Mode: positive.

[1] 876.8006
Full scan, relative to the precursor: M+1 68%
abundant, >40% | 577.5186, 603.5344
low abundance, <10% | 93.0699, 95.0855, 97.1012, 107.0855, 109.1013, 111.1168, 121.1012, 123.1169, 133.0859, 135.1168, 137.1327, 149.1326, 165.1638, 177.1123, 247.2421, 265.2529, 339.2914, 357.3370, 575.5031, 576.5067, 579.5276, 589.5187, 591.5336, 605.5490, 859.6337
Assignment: [M+NH4]+ of TG 52:2, C55H102O6 (rule-based lipid annotation). Retention time: 12.8 min. CE 35.
Peak assignments: 95.0855 = C7H11+; 109.1013 = C8H13+; 265.2529 = C18H33O+; 575.5031 = C37H67O4+; 577.5186 = C37H69O4+; 603.5344 = C39H71O4+

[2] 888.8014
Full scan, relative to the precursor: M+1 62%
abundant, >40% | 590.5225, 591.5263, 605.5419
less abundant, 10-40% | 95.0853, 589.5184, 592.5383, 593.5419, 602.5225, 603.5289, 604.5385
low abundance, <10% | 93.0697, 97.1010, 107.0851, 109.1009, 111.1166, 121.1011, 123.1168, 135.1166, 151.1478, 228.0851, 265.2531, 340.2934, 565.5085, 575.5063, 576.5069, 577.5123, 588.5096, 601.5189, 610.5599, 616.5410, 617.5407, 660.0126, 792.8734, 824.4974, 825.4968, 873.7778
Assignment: Level 3: TG 53:3 | C56H102O6 | [M+NH4]+. Retention time: 12.7 min. CE 35.
Peak assignments: 95.0853 = C7H11+; 97.1010 = C7H13+; 109.1009 = C8H13+; 123.1168 = C9H15+; 135.1166 = C10H15+; 265.2531 = C18H33O+; 589.5184 = C38H69O4+; 604.5385 = C39H72O4+•

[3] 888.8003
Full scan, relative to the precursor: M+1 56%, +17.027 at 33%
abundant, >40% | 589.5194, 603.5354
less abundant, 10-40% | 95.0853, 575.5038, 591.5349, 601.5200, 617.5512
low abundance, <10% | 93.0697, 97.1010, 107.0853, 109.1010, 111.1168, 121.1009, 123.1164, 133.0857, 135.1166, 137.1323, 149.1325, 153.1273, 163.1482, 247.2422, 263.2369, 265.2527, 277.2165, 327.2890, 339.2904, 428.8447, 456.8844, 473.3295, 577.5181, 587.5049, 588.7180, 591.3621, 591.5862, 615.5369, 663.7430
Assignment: Level 3: TG 53:3 | C56H102O6 | [M+NH4]+. Retention time: 12.8 min. CE 35.
Peak assignments: 93.0697 = C7H9+; 95.0853 = C7H11+; 97.1010 = C7H13+; 109.1010 = C8H13+; 135.1166 = C10H15+; 149.1325 = C11H17+; 265.2527 = C18H33O+; 339.2904 = C21H39O3+; 575.5038 = C37H67O4+; 577.5181 = C37H69O4+; 587.5049 = C38H67O4+; 589.5194 = C38H69O4+; 591.5349 = C38H71O4+; 601.5200 = C39H69O4+; 603.5354 = C39H71O4+; 615.5369 = C40H71O4+; 617.5512 = C40H73O4+

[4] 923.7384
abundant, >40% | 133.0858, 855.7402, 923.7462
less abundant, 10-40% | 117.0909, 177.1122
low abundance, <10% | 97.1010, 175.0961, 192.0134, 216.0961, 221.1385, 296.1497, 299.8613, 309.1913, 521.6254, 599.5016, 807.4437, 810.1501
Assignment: Not annotated. Retention time: 12.9 min. CE 35.

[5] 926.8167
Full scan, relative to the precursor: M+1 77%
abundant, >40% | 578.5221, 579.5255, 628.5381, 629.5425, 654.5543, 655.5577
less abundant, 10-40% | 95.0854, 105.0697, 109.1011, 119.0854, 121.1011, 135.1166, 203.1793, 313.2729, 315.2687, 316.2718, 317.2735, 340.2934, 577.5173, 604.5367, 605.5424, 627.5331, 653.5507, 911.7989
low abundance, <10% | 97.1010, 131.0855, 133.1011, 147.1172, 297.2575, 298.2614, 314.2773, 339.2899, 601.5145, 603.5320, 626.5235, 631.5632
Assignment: Level 3: TG 56:5 | C59H104O6 | [M+NH4]+. Retention time: 12.7 min. CE 35.
Peak assignments: 95.0854 = C7H11+; 97.1010 = C7H13+; 105.0697 = C8H9+; 109.1011 = C8H13+; 119.0854 = C9H11+; 131.0855 = C10H11+; 135.1166 = C10H15+; 147.1172 = C11H15+; 203.1793 = C15H23+; 297.2575 = C22H33+; 313.2729 = C19H37O3+; 315.2687 = C22H35O+; 339.2899 = C21H39O3+; 577.5173 = C37H69O4+; 603.5320 = C39H71O4+; 627.5331 = C41H71O4+; 631.5632 = C41H75O4+; 653.5507 = C43H73O4+; 654.5543 = C43H74O4+•

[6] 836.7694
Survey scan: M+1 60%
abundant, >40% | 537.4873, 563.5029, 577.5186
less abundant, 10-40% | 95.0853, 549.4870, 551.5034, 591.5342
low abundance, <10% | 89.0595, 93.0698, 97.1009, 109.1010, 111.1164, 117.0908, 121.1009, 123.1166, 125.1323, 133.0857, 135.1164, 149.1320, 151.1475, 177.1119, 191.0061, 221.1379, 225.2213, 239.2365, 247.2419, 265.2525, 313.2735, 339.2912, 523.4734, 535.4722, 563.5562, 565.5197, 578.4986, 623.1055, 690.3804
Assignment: Lipid: TG 49:1 (C52H98O6, [M+NH4]+). Only the total of carbons and double bonds is known. Retention time: 12.7 min. CE 35.
Peak assignments: 95.0853 = C7H11+; 97.1009 = C7H13+; 109.1010 = C8H13+; 123.1166 = C9H15+; 535.4722 = C34H63O4+; 537.4873 = C34H65O4+; 549.4870 = C35H65O4+; 551.5034 = C35H67O4+; 563.5029 = C36H67O4+; 565.5197 = C36H69O4+; 577.5186 = C37H69O4+; 591.5342 = C38H71O4+

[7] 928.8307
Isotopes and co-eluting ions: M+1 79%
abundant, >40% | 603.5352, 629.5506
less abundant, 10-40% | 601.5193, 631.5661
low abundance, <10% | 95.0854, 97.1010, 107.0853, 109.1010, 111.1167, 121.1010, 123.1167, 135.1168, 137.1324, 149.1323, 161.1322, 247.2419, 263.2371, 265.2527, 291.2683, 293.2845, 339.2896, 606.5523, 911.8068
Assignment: [M+NH4]+ of TG 56:4, C59H106O6 (rule-based lipid annotation). Retention time: 12.9 min. CE 35.
Peak assignments: 95.0854 = C7H11+; 109.1010 = C8H13+; 135.1168 = C10H15+; 265.2527 = C18H33O+; 601.5193 = C39H69O4+; 603.5352 = C39H71O4+; 629.5506 = C41H73O4+; 631.5661 = C41H75O4+

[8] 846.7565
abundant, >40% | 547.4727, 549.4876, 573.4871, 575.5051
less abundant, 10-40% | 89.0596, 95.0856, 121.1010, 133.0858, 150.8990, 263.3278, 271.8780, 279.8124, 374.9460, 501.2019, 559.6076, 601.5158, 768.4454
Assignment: Lipid: TG 50:3 (C53H96O6, [M+NH4]+). Retention time: 12.7 min. CE 35.
Peak assignments: 95.0856 = C7H11+; 547.4727 = C35H63O4+; 549.4876 = C35H65O4+; 573.4871 = C37H65O4+; 575.5051 = C37H67O4+; 601.5158 = C39H69O4+

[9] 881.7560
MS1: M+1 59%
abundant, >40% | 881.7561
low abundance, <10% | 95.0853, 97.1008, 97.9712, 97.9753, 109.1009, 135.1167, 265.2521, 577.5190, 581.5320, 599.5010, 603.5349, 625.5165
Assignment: Likely formula C55H102O6 ([M+Na]+, ion C55H102NaO6+). (p = 0.96). Retention time: 12.8 min. CE 35.
Peak assignments: 95.0853 = C7H11+; 97.1008 = C7H13+; 109.1009 = C8H13+; 135.1167 = C10H15+; 265.2521 = C18H33O+; 625.5165 = C39H70NaO4+; 881.7561 = C55H102NaO6+ precursor

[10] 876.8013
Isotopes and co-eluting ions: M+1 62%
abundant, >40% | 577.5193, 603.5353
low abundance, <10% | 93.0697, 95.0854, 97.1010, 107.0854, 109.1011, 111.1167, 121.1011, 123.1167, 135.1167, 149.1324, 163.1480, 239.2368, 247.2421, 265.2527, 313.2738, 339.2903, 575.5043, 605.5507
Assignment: Lipid: TG 52:2 (C55H102O6, [M+NH4]+). Retention time: 12.9 min. CE 35.
Peak assignments: 95.0854 = C7H11+; 109.1011 = C8H13+; 135.1167 = C10H15+; 265.2527 = C18H33O+; 577.5193 = C37H69O4+; 603.5353 = C39H71O4+

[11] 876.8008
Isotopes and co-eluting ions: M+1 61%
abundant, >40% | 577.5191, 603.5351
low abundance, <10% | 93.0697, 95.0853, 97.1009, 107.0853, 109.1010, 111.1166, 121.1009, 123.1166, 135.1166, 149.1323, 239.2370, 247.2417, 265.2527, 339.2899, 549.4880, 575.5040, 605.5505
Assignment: [M+NH4]+ of TG 52:2, C55H102O6 (rule-based lipid annotation). Retention time: 12.8 min. CE 35.
Peak assignments: 95.0853 = C7H11+; 109.1010 = C8H13+; 265.2527 = C18H33O+; 577.5191 = C37H69O4+; 603.5351 = C39H71O4+

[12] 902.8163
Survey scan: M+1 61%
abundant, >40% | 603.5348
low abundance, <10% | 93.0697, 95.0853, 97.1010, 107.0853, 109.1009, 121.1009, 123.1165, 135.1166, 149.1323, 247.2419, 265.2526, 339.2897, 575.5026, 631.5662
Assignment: Level 3: TG 54:3 | C57H104O6 | [M+NH4]+. Retention time: 12.8 min. CE 35.
Peak assignments: 265.2526 = C18H33O+; 603.5348 = C39H71O4+

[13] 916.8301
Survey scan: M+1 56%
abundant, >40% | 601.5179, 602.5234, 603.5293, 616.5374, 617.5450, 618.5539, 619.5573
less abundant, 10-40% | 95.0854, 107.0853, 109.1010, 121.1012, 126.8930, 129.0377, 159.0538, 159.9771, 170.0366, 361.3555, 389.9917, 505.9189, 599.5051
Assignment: Level 3: TG 55:3 | C58H106O6 | [M+NH4]+. Retention time: 12.8 min. CE 35.
Peak assignments: 95.0854 = C7H11+; 107.0853 = C8H11+; 109.1010 = C8H13+; 170.0366 = C11H6O2+•; 601.5179 = C39H69O4+; 602.5234 = C39H70O4+•

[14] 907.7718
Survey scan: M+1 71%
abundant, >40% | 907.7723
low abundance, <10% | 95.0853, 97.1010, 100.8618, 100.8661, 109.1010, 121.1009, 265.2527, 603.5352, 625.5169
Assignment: Likely formula C57H104O6 ([M+Na]+, ion C57H104NaO6+). (p = 0.95). Retention time: 12.8 min. CE 35.
Peak assignments: 95.0853 = C7H11+; 97.1010 = C7H13+; 109.1010 = C8H13+; 265.2527 = C18H33O+; 603.5352 = C39H71O4+; 907.7723 = C57H104NaO6+ precursor

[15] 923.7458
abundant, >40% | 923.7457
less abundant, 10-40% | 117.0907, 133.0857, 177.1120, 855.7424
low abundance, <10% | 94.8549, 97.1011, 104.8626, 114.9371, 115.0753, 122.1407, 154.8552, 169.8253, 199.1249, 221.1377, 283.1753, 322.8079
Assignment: Tentative composition C57H104KO6+. Retention time: 12.8 min. CE 35.
Peak assignments: 97.1011 = C7H13+; 115.0753 = C6H11O2+; 117.0907 = C6H13O2+; 855.7424 = C55H99O6+ loss of C2H5K; 923.7457 = C57H104KO6+ precursor

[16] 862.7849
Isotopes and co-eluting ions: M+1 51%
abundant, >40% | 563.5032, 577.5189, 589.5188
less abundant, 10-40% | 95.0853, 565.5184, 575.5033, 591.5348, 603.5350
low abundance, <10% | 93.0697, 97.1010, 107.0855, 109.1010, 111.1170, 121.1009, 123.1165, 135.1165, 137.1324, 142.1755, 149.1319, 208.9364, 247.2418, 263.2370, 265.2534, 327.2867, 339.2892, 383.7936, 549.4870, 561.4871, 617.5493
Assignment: Level 3: TG 51:2 | C54H100O6 | [M+NH4]+. Sum composition; the individual chains are not resolved. Retention time: 12.8 min. CE 35.
Peak assignments: 95.0853 = C7H11+; 97.1010 = C7H13+; 109.1010 = C8H13+; 123.1165 = C9H15+; 135.1165 = C10H15+; 549.4870 = C35H65O4+; 561.4871 = C36H65O4+; 563.5032 = C36H67O4+; 565.5184 = C36H69O4+; 575.5033 = C37H67O4+; 577.5189 = C37H69O4+; 589.5188 = C38H69O4+; 591.5348 = C38H71O4+; 603.5350 = C39H71O4+; 617.5493 = C40H73O4+

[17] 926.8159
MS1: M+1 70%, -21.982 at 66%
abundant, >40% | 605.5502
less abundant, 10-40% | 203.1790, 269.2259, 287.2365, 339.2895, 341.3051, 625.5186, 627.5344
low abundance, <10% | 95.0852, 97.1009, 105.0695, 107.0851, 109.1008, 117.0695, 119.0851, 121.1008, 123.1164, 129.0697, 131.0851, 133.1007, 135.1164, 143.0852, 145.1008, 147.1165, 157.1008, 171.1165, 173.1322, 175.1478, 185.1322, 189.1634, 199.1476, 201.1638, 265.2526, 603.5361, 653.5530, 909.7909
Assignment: Lipid: TG 56:5 (C59H104O6, [M+NH4]+). Retention time: 12.8 min. CE 35.
Peak assignments: 95.0852 = C7H11+; 105.0695 = C8H9+; 109.1008 = C8H13+; 119.0851 = C9H11+; 131.0851 = C10H11+; 203.1790 = C15H23+; 269.2259 = C20H29+; 287.2365 = C20H31O+; 339.2895 = C21H39O3+; 341.3051 = C21H41O3+; 605.5502 = C39H73O4+; 625.5186 = C41H69O4+; 627.5344 = C41H71O4+

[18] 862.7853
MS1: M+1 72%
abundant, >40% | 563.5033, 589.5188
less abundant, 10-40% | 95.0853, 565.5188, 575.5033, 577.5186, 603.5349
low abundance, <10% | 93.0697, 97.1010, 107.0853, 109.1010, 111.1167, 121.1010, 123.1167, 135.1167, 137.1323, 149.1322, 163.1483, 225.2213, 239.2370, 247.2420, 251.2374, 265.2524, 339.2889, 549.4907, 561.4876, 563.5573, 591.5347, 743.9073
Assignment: [M+NH4]+ of TG 51:2, C54H100O6 (rule-based lipid annotation). Retention time: 12.7 min. CE 35.
Peak assignments: 95.0853 = C7H11+; 97.1010 = C7H13+; 109.1010 = C8H13+; 135.1167 = C10H15+; 265.2524 = C18H33O+; 561.4876 = C36H65O4+; 563.5033 = C36H67O4+; 565.5188 = C36H69O4+; 575.5033 = C37H67O4+; 577.5186 = C37H69O4+; 589.5188 = C38H69O4+; 591.5347 = C38H71O4+; 603.5349 = C39H71O4+

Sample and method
Organism: Homo sapiens
MS platform: Obitrap ID-X Tribrid
Material: tibial bone
Decomposition stage: Fresh
Method: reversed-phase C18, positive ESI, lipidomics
Time: 2-10 days (fresh, pre-placement)
Clinical group: deceased body donor
Title: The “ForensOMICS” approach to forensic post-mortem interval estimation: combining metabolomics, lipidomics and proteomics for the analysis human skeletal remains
